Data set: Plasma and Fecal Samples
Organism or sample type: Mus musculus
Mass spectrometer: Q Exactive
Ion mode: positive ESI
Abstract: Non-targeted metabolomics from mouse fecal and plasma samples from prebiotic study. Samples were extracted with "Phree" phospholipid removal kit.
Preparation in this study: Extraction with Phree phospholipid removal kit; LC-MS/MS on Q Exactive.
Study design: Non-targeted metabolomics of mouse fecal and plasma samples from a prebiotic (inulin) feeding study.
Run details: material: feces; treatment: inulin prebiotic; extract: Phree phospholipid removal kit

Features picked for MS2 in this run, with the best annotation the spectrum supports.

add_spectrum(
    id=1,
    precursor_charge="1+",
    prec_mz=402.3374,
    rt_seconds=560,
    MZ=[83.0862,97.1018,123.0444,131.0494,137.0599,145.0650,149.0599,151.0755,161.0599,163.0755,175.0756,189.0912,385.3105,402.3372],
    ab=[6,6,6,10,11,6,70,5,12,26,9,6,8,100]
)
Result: Ion formula C26H44NO2+; adduct and structure open.
Peak formulas, by exact mass: 402.3372: C26H44NO2+ precursor; 385.3105: C26H41O2+; 189.0912: C12H13O2+; 175.0756: C11H11O2+; 163.0755: C10H11O2+; 161.0599: C10H9O2+; 151.0755: C9H11O2+; 149.0599: C9H9O2+; 145.0650: C10H9O+; 137.0599: C8H9O2+; 131.0494: C9H7O+; 123.0444: C7H7O2+; 97.1018: C7H13+; 83.0862: C6H11+

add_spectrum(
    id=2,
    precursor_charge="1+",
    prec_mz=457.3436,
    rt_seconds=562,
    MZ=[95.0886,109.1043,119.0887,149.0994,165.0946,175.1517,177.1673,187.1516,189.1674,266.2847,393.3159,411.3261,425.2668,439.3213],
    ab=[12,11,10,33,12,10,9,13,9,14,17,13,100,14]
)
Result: Unknown.

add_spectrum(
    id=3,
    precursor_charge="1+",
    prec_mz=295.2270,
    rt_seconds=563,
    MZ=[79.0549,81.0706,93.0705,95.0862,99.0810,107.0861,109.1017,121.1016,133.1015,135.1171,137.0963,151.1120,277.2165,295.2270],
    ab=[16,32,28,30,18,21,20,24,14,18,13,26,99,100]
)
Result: Ion formula C18H31O3+; adduct and structure open.
Peak formulas, by exact mass: 295.2270: C18H31O3+ precursor; 277.2165: C18H29O2+; 151.1120: C10H15O+; 137.0963: C9H13O+; 135.1171: C10H15+; 133.1015: C10H13+; 121.1016: C9H13+; 109.1017: C8H13+; 107.0861: C8H11+; 99.0810: C6H11O+; 95.0862: C7H11+; 93.0705: C7H9+; 81.0706: C6H9+; 79.0549: C6H7+

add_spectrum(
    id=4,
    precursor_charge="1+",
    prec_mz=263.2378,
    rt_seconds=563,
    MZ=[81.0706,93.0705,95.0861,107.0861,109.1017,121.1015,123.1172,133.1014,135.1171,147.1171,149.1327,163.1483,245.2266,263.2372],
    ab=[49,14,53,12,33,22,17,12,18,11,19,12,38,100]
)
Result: Ion formula C18H31O+; adduct and structure open.
Peak formulas, by exact mass: 263.2372: C18H31O+ precursor; 245.2266: C18H29+; 163.1483: C12H19+; 149.1327: C11H17+; 147.1171: C11H15+; 135.1171: C10H15+; 133.1014: C10H13+; 123.1172: C9H15+; 121.1015: C9H13+; 109.1017: C8H13+; 107.0861: C8H11+; 95.0861: C7H11+; 93.0705: C7H9+; 81.0706: C6H9+

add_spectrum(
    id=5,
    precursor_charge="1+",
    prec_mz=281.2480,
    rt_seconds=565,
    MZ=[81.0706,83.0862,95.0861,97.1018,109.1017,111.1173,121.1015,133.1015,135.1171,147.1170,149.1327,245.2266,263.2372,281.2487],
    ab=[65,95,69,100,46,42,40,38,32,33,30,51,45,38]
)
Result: Ion formula C18H33O2+; adduct and structure open.
Peak formulas, by exact mass: 281.2487: C18H33O2+ precursor; 263.2372: C18H31O+; 245.2266: C18H29+; 149.1327: C11H17+; 147.1170: C11H15+; 135.1171: C10H15+; 133.1015: C10H13+; 121.1015: C9H13+; 111.1173: C8H15+; 109.1017: C8H13+; 97.1018: C7H13+; 95.0861: C7H11+; 83.0862: C6H11+; 81.0706: C6H9+

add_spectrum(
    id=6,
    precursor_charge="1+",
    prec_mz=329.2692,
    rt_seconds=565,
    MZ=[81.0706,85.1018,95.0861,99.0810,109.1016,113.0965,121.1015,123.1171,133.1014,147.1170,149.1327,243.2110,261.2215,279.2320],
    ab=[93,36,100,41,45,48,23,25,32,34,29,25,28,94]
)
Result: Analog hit: FA 18:1;O2 | [M+H]+ | delta +14.0157 | +CH2. Formula C19H36O4, [M+H]+. Reads as one more CH2 (methylated form or homolog). The formula is firmer than the structure.
Peak formulas, by exact mass: 279.2320: C18H31O2+; 261.2215: C18H29O+; 243.2110: C18H27+; 149.1327: C11H17+; 147.1170: C11H15+; 133.1014: C10H13+; 123.1171: C9H15+; 121.1015: C9H13+; 113.0965: C7H13O+; 109.1016: C8H13+; 99.0810: C6H11O+; 95.0861: C7H11+; 85.1018: C6H13+; 81.0706: C6H9+

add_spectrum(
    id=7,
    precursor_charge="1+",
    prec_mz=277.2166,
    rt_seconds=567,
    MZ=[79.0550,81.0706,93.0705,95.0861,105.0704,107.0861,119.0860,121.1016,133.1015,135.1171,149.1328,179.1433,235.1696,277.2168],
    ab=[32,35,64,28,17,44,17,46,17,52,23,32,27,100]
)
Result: Ion formula C18H29O2+; adduct and structure open.
Peak formulas, by exact mass: 277.2168: C18H29O2+ precursor; 235.1696: C15H23O2+; 179.1433: C12H19O+; 149.1328: C11H17+; 135.1171: C10H15+; 133.1015: C10H13+; 121.1016: C9H13+; 119.0860: C9H11+; 107.0861: C8H11+; 105.0704: C8H9+; 95.0861: C7H11+; 93.0705: C7H9+; 81.0706: C6H9+; 79.0550: C6H7+

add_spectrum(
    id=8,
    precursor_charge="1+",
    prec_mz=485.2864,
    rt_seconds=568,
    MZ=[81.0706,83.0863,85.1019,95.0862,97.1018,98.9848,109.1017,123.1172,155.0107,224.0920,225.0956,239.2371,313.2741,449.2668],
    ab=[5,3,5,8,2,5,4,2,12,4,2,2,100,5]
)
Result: [M+H]+ of C22H45O9P. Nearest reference: LPG 16:0; the fit is partial.
Peak formulas, by exact mass: 449.2668: C22H42O7P+; 313.2741: C19H37O3+; 239.2371: C16H31O+; 155.0107: C3H8O5P+; 109.1017: C8H13+
